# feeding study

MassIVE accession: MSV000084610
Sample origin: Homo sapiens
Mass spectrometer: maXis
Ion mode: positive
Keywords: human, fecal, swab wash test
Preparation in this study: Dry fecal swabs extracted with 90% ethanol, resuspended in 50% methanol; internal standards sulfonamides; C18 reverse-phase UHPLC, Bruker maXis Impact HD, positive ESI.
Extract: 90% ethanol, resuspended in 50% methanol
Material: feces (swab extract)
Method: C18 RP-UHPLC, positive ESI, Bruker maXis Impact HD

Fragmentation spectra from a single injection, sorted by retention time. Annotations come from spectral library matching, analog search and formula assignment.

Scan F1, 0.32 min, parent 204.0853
68.050 20 C4H6N+
70.065 10 C4H8N+
82.065 6 C5H8N+
84.044 100 C4H6NO+
84.081 65 C5H10N+
85.085 5
94.065 25 C6H8N+
96.044 10 C5H6NO+
102.092 6 C5H12NO+
110.060 7 C6H8NO+ (loss of C2H6O4)
112.075 40 C6H10NO+ (loss of C2H4O4)
114.054 100 C5H8NO2+ (loss of C3H6O3)
115.056 6
122.060 5 C7H8NO+ (loss of CH6O4)
128.072 6 C6H10NO2+ (loss of C2H4O3)
130.050 21 C5H8NO3+ (loss of C3H6O2)
130.086 14 C6H12NO2+ (loss of C2H2O3)
140.070 34 C7H10NO2+ (loss of CH2O2 + H2O)
142.049 30 C6H8NO3+ (loss of C2H6O2)
158.061 7
168.065 5 C8H10NO3+ (loss of 2 H2O)
186.075 41 C8H12NO4+ (loss of H2O)
Annotation: Ion formula C8H14NO5+; adduct and structure open. Estimated probability 1.00.

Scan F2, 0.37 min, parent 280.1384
86.097 43 C5H12N+
98.097 6 C6H12N+
102.054 13 C4H8NO2+
118.050 7 C4H8NO3+
128.107 98 C7H14NO+
129.109 9
132.102 27 C6H14NO2+
134.027 5
142.086 8 C7H12NO2+
144.102 28 C7H14NO2+
148.060 23 C5H10NO4+
152.107 6 C9H14NO+
158.117 6 C8H16NO2+
160.060 10 C6H10NO4+
170.117 15 C9H16NO2+
172.130 6
174.111 20
188.128 60 C9H18NO3+ (loss of C2H4O4)
216.122 34 C10H18NO4+ (loss of CH2O2 + H2O)
234.133 100 C10H20NO5+ (loss of CH2O2)
235.138 7
280.137 6 C11H22NO7+ precursor
Annotation: Likely formula C11H21NO7 ([M+H]+, ion C11H22NO7+). Class: Carboxylic acids and derivatives. Estimated probability 0.95.

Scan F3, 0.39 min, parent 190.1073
69.070 8 C5H9+
82.069 6
84.082 5
86.097 5 C5H12N+
88.039 39 C3H6NO2+
91.054 6 C7H7+ (loss of CH9NO4)
95.049 5 C6H7O+ (loss of C2H9NO3)
95.074 6
96.081 6 C6H10N+ (loss of C2H6O4)
98.097 35 C6H12N+ (loss of C2H4O4)
102.054 8 C4H8NO2+ (loss of C4H8O2)
107.085 7
111.081 5 C7H11O+ (loss of CH5NO3)
142.122 14
144.102 100 C7H14NO2+ (loss of CH2O2)
145.103 12
146.063 5
Annotation: Ion formula C8H16NO4+; adduct and structure open. Estimated probability 1.00.

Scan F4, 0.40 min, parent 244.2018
70.063 4
72.081 6 C4H10N+
86.061 6 C4H8NO+
99.091 6 C5H11N2+
100.076 95 C5H10NO+
101.079 8
112.113 6 C7H14N+
114.091 100 C6H12NO+
115.095 4
128.106 20 C7H14NO+
166.097 67
167.101 11
171.147 6
180.116 4
185.163 4
196.105 7
212.102 47
214.117 4
224.105 4
227.176 8 C12H23N2O2+ (loss of NH3)
242.113 8
244.202 21 C12H26N3O2+ precursor
Annotation: Ion formula C12H26N3O2+; adduct and structure open. Estimated probability 0.99.

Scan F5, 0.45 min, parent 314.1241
91.055 16 C7H7+
102.054 21 C4H8NO2+
105.071 19 C8H9+
119.074 19
120.081 79 C8H10N+
121.084 14
130.066 28 C9H8N+
131.049 15 C9H7O+
132.081 26 C9H10N+
134.095 14 C9H12N+
144.079 21 C10H10N+
148.059 31 C5H10NO4+
149.062 19
162.092 89 C10H12NO+
166.086 45 C9H12NO2+
178.085 40 C10H12NO2+
188.106 17 C12H14NO+
204.102 27 C12H14NO2+
208.096 32 C11H14NO3+
222.112 41 C12H16NO3+ (loss of C2H4O4)
250.109 39
268.118 100 C13H18NO5+ (loss of CH2O2)
Annotation: Likely formula C14H19NO7 ([M+H]+, ion C14H20NO7+). Class: Carboxylic acids and derivatives. Estimated probability 0.97.
Chance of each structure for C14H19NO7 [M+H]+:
- O=C(O)C(Cc1ccccc1)NC(C(=O)O)C(O)C(O)CO (in silico) 0.10
- O=C(O)C(Cc1ccccc1)NCC(O)C(O)C(O)C(=O)O (in silico) 0.07
- other 0.83

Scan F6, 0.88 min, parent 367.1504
130.066 23 C9H8N+
144.081 48 C10H10N+
146.060 17 C9H8NO+
156.081 77 C11H10N+
158.097 14 C11H12N+
160.076 25 C10H10NO+
168.079 29 C9H12O3+•
169.081 14
170.060 38 C11H8NO+
182.059 38 C12H8NO+
183.066 14
184.075 62 C12H10NO+
188.071 44 C11H10NO2+
198.090 16 C10H14O4+•
202.086 59 C12H12NO2+
212.070 26
222.093 12 C15H12NO+
229.097 27 C13H13N2O2+
230.081 100 C13H12NO3+
254.083 16
258.111 31 C15H16NO3+
332.112 22 C17H18NO6+ (loss of H2O + NH3)
Annotation: C17H22N2O7, [M+H]+: 1-beta-D-Glucopyranosyl-L-tryptophan or an isomer (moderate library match). NC(Cc1cn(C2OC(CO)C(O)C(O)C2O)c2ccccc12)C(=O)O

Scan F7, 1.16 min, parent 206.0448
77.039 3
81.072 4
91.054 4
104.050 3 C7H6N+
115.055 4
118.064 11
130.064 3
132.044 100 C8H6NO+ (loss of C2H2O3)
132.081 6
133.049 7
143.074 4
144.083 3
146.059 13
159.089 4
160.039 31 C9H6NO2+ (loss of CH2O2)
161.044 6
178.050 76 C9H8NO3+ (loss of CO)
179.054 7
188.071 7
206.043 5 C10H8NO4+ precursor
Annotation: Tentative: xanthurenic acid (C10H7NO4, [M+H]+), O=C(O)c1cc(O)c2cccc(O)c2n1, or a close isomer.

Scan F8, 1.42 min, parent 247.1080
118.065 6 C8H8N+
128.062 9
129.070 38 C10H9+
130.066 15
131.073 4
132.081 11
143.074 4
144.080 17 C10H10N+
146.060 10 C9H8NO+
154.066 3 C11H8N+ (loss of C2H7NO3)
155.072 7
156.081 100 C11H10N+ (loss of C2H5NO3)
157.085 10
158.095 4
160.076 8 C10H10NO+ (loss of C3H5NO2)
168.081 6 C12H10N+ (loss of CH5NO3)
170.059 12 C11H8NO+ (loss of C2H7NO2)
174.092 10
184.076 9 C12H10NO+ (loss of CH5NO2)
188.070 6 C11H10NO2+ (loss of C2H5NO)
Annotation: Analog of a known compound (COC(=O)C1(C)NCCc2c1[nH]c1ccccc21); mass difference +1.9793, +O -CH2. (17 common, 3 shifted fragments) Ion C13H15N2O3+, neutral C13H14N2O3. The formula is firmer than the structure.

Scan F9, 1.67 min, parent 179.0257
115.055 45 C9H7+ (loss of CHClO)
116.062 44 C9H8+•
123.080 3
126.046 4
143.053 4
143.073 14
144.057 100 C10H8O+•
145.060 10
179.027 3 C10H8ClO+ precursor
Annotation: Likely formula C10H7ClO ([M+H]+, ion C10H8ClO+). Estimated probability 0.90.
Chance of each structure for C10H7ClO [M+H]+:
- 4-chloronaphthalen-1-ol, Oc1ccc(Cl)c2ccccc12 0.07
- 2-Chloro-6-naphthol, Oc1ccc2cc(Cl)ccc2c1 0.04
- other 0.89

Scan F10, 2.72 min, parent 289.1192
130.067 5
144.082 5 C10H10N+
146.060 5 C9H8NO+
155.074 5
156.080 11 C11H10N+
167.073 6
168.081 22 C12H10N+
169.085 6
170.096 100 C12H12N+
171.100 10
180.081 23 C13H10N+
181.085 5
182.096 11 C13H12N+
186.091 4
188.071 5 C11H10NO2+
198.092 5 C13H12NO+ (loss of C2H5NO3)
208.075 5 C14H10NO+ (loss of CH7NO3)
210.091 13 C14H12NO+ (loss of CH5NO3)
212.071 4 C13H10NO2+ (loss of C2H7NO2)
216.102 25 C13H14NO2+ (loss of C2H3NO2)
226.086 10 C14H12NO2+ (loss of CH5NO2)
272.091 7 C15H14NO4+ (loss of NH3)
Annotation: Likely formula C15H16N2O4 ([M+H]+, ion C15H17N2O4+). Estimated probability 0.99.
Chance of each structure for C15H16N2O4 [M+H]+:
- O=C(O)CCC1NC(C(=O)O)Cc2c1[nH]c1ccccc21 0.49
- O=C(O)CCC1(C(=O)O)NCCc2c1[nH]c1ccccc21 0.09
- other 0.42

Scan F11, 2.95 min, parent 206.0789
80.050 2
94.065 15
95.072 13
122.059 2
123.068 49 C7H9NO+•
124.073 4
186.072 2 C9H10F2NO+ (loss of HF)
206.079 100 C9H11F3NO+ precursor
Annotation: Level 4: C9H10F3NO | [M+H]+.

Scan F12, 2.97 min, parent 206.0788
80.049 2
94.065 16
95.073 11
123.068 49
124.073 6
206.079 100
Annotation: Unknown.

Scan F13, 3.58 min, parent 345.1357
155.087 4
179.086 5 C14H11+
182.072 3
183.082 9
197.097 4
207.082 6 C15H11O+
211.076 100 C14H11O2+
212.080 13
217.103 4
223.076 6 C15H11O2+
225.092 32 C15H13O2+
226.095 5
231.083 4
235.076 4 C16H11O2+
245.097 15 C18H13O+
248.084 4
249.091 4 C17H13O2+ (loss of C2H8O4)
253.088 3
255.080 4
263.108 16 C18H15O2+ (loss of CH6O4)
273.093 8
291.102 5 C19H15O3+ (loss of 3 H2O)
Annotation: Likely formula C19H20O6 ([M+H]+, ion C19H21O6+). Estimated probability 0.94.
Chance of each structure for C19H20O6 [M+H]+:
- carpinontriol B, O=C1CCc2ccc(O)c(c2)-c2cc(ccc2O)CC(O)C(O)C1O 0.13
- Carpinontriol A, O=C1CC(O)C(O)Cc2ccc(O)c(c2)-c2cc(ccc2O)CC1O 0.11
- O=C1CC(O)Cc2ccc(O)c(c2)-c2cc(ccc2O)CC(O)C1O 0.04
- other 0.72

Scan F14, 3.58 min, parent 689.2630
209.078 15
211.076 100 C14H11O2+
212.080 14
225.094 36
226.095 9
253.089 10
263.107 30 C18H15O2+
267.110 9
271.113 11 C20H15O+
273.095 14 C12H17O7+
281.128 8
291.105 26 C12H19O8+
292.109 16 C19H16O3+•
293.109 7
309.115 80
310.119 25
311.142 8 C23H19O+
327.131 11 C12H23O10+
341.165 11
345.149 27 C23H21O3+
367.115 9 C21H19O6+
687.343 8
Annotation: Ion formula C38H41O12+; adduct and structure open. Estimated probability 0.95.
Chance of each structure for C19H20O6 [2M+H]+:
- carpinontriol B, O=C1CCc2ccc(O)c(c2)-c2cc(ccc2O)CC(O)C(O)C1O 0.27
- Carpinontriol A, O=C1CC(O)C(O)Cc2ccc(O)c(c2)-c2cc(ccc2O)CC1O 0.15
- O=C1CC(O)Cc2ccc(O)c(c2)-c2cc(ccc2O)CC(O)C1O 0.04
- other 0.54

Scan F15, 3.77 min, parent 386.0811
135.057 55 C4H8FN2O2+
138.055 13 C7H8NO2+
151.009 9
167.029 8
180.105 18
192.066 11
202.051 5
220.060 4
221.066 4
223.090 4
234.022 68 C11H8NO3S+
235.024 8
252.031 23 C9H9F3NO2S+
252.076 11
270.086 4
272.107 4
334.084 20
335.089 28
368.070 100 C16H13F3N3O2S+ (loss of H2O)
369.073 14
370.066 6
386.080 27 C16H15F3N3O3S+ precursor
Annotation: Likely formula C16H14F3N3O3S ([M+H]+, ion C16H15F3N3O3S+). Estimated probability 0.94.
Chance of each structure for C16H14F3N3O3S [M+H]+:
- Cc1c(OCC(F)(F)F)ccnc1CS(=O)c1nc2ccc(O)cc2[nH]1 0.12
- OCc1c(OCC(F)(F)F)ccnc1CSc1nc2c(O)cccc2[nH]1 (in silico) 0.10
- other 0.78

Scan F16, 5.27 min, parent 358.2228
84.081 19 C5H10N+
85.065 46 C5H9O+
93.070 17 C7H9+
95.085 25 C7H11+
102.092 19 C5H12NO+
105.070 26 C8H9+
107.086 25 C8H11+
119.086 22 C9H11+
121.101 21 C9H13+
128.071 40 C6H10NO2+
133.101 64 C10H13+
137.059 19 C8H9O2+
147.117 65 C11H15+
148.096 45 C6H14NO3+
151.075 22 C9H11O2+
151.112 25 C10H15O+
154.087 24 C8H12NO2+
165.127 31 C11H17O+
193.122 100 C12H17O2+
210.149 16 C12H20NO2+
238.144 29 C13H20NO3+
294.206 73 C17H28NO3+ (loss of CH2O2 + H2O)
Annotation: Likely formula C18H31NO6 ([M+H]+, ion C18H32NO6+). Estimated probability 0.79.

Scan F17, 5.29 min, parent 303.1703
124.076 7
148.076 7 C9H10NO+
166.086 11 C9H12NO2+
180.102 12 C10H14NO2+
187.122 3
198.128 4 C14H16N+
214.111 9
215.117 18 C13H15N2O+ (loss of C4H8O2)
215.155 4 C14H19N2+ (loss of C3H4O3)
226.124 7
227.119 4 C14H15N2O+ (loss of C3H8O2)
228.126 8
229.132 8 C14H17N2O+ (loss of C3H6O2)
230.141 18 C14H18N2O+•
231.148 4 C14H19N2O+ (loss of C3H4O2)
243.149 100 C15H19N2O+ (loss of C2H4O2)
244.151 16
267.149 5 C17H19N2O+ (loss of 2 H2O)
303.170 17 C17H23N2O3+ precursor
Annotation: Ion formula C17H23N2O3+; adduct and structure open. Estimated probability 1.00.

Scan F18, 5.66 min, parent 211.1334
67.054 11 C5H7+
79.055 28 C6H7+
81.070 54 C6H9+
91.055 69 C7H7+
93.070 20 C7H9+
95.050 22 C6H7O+
95.086 28 C7H11+
105.070 100 C8H9+
107.085 11 C8H11+
109.066 26 C7H9O+
119.086 47 C9H11+ (loss of C3H8O3)
121.101 9 C9H13+ (loss of C3H6O3)
123.080 15 C8H11O+ (loss of C4H8O2)
131.086 12 C10H11+ (loss of C2H8O3)
133.065 15 C9H9O+ (loss of C3H10O2)
133.101 72 C10H13+ (loss of C2H6O3)
137.060 12 C8H9O2+ (loss of C4H10O)
147.117 88 C11H15+ (loss of CH2O2 + H2O)
151.075 11 C9H11O2+ (loss of C3H8O)
151.112 16 C10H15O+ (loss of C2H4O2)
165.129 18
193.123 9 C12H17O2+ (loss of H2O)
Annotation: Likely formula C12H18O3 ([M+H]+, ion C12H19O3+). Estimated probability 0.76.
Chance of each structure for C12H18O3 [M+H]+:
- Jasmonic acid, CCC=CCC1C(=O)CCC1CC(=O)O 0.16
- other 0.84

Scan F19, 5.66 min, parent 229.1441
79.055 15 C6H7+
81.071 36 C6H9+
91.055 46 C7H7+
93.071 18 C7H9+
95.050 18 C6H7O+
95.086 26 C7H11+
105.070 88 C8H9+
107.086 11 C8H11+
109.065 24 C7H9O+
119.086 41 C9H11+
121.102 13 C9H13+
123.081 10 C8H11O+
123.117 13 C9H15+
131.086 12 C10H11+ (loss of C2H10O4)
133.066 11 C9H9O+ (loss of C3H12O3)
133.102 100 C10H13+ (loss of C2H8O4)
137.060 23
147.117 92 C11H15+ (loss of CH6O4)
151.113 11 C10H15O+ (loss of C2H6O3)
165.128 15 C11H17O+ (loss of CH2O2 + H2O)
175.112 14 C12H15O+ (loss of 3 H2O)
193.123 12 C12H17O2+ (loss of 2 H2O)
Annotation: Likely formula C12H20O4 ([M+H]+, ion C12H21O4+). Estimated probability 0.90.

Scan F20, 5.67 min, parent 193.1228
77.038 5 C6H5+
79.055 16 C6H7+
81.071 16 C6H9+
91.055 55 C7H7+
93.071 12 C7H9+
95.050 4 C6H7O+ (loss of C6H10O)
95.087 8 C7H11+ (loss of C5H6O2)
97.065 4 C6H9O+ (loss of C6H8O)
103.055 8 C8H7+ (loss of C4H10O2)
105.070 100 C8H9+ (loss of C4H8O2)
106.075 7
107.085 5 C8H11+ (loss of C4H6O2)
109.064 9 C7H9O+ (loss of C5H8O)
117.070 7 C9H9+ (loss of C3H8O2)
119.086 35 C9H11+ (loss of C3H6O2)
131.086 9 C10H11+ (loss of C2H6O2)
133.065 6 C9H9O+ (loss of C3H8O)
133.102 42 C10H13+ (loss of C2H4O2)
137.061 5 C8H9O2+ (loss of C4H8)
147.118 40 C11H15+ (loss of CH2O2)
151.111 5 C10H15O+ (loss of C2H2O)
175.113 5 C12H15O+ (loss of H2O)
Annotation: Ion formula C12H17O2+; adduct and structure open. Estimated probability 1.00.

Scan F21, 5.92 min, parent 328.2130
72.081 40 C4H10N+
81.071 24 C6H9+
91.054 13 C7H7+
95.086 14 C7H11+
98.061 22 C5H8NO+
105.071 23 C8H9+
109.065 20 C7H9O+
118.087 21 C5H12NO2+
119.086 13 C9H11+
123.081 12 C8H11O+
133.102 56 C10H13+
137.060 17 C8H9O2+
147.117 84 C11H15+
151.076 12 C9H11O2+
151.113 16 C10H15O+
165.128 28 C11H17O+
175.113 16 C12H15O+
193.123 70 C12H17O2+
194.122 13
208.134 13 C12H18NO2+
236.202 15 C15H26NO+ (loss of C2H4O4)
264.197 100 C16H26NO2+ (loss of CH2O2 + H2O)
Annotation: Ion formula C17H30NO5+; adduct and structure open. Class: Carboxylic acids and derivatives. Estimated probability 0.99.

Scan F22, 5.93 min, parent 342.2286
81.071 15 C6H9+
86.097 100 C5H12N+
91.054 14 C7H7+
95.086 19 C7H11+
105.070 31 C8H9+
109.066 20 C7H9O+
119.086 16 C9H11+
132.101 32 C6H14NO2+
133.102 58 C10H13+
137.060 23 C8H9O2+
147.118 79 C11H15+
151.111 14 C10H15O+
154.087 56 C8H12NO2+
165.128 34 C11H17O+
168.102 24 C9H14NO2+
175.113 15
192.139 25 C12H18NO+
193.123 89 C12H17O2+
210.150 66 C12H20NO2+
222.150 20 C13H20NO2+
278.212 93 C17H28NO2+ (loss of CH2O2 + H2O)
279.217 15
Annotation: Ion formula C18H32NO5+; adduct and structure open. Estimated probability 1.00.

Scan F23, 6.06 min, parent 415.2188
118.064 4 C8H8N+
123.042 3
123.077 3
130.063 49
131.066 5
132.079 4
144.079 17
145.081 3
146.059 42 C9H8NO+
147.061 7
147.115 8
159.089 29
170.057 10
188.068 100
189.071 10
193.118 5 C7H17N2O4+
209.078 5
351.202 25 C19H29NO5+•
352.207 10
Annotation: Likely formula C23H30N2O5 ([M+H]+, ion C23H31N2O5+). Class: Carboxylic acids and derivatives. Estimated probability 0.96.
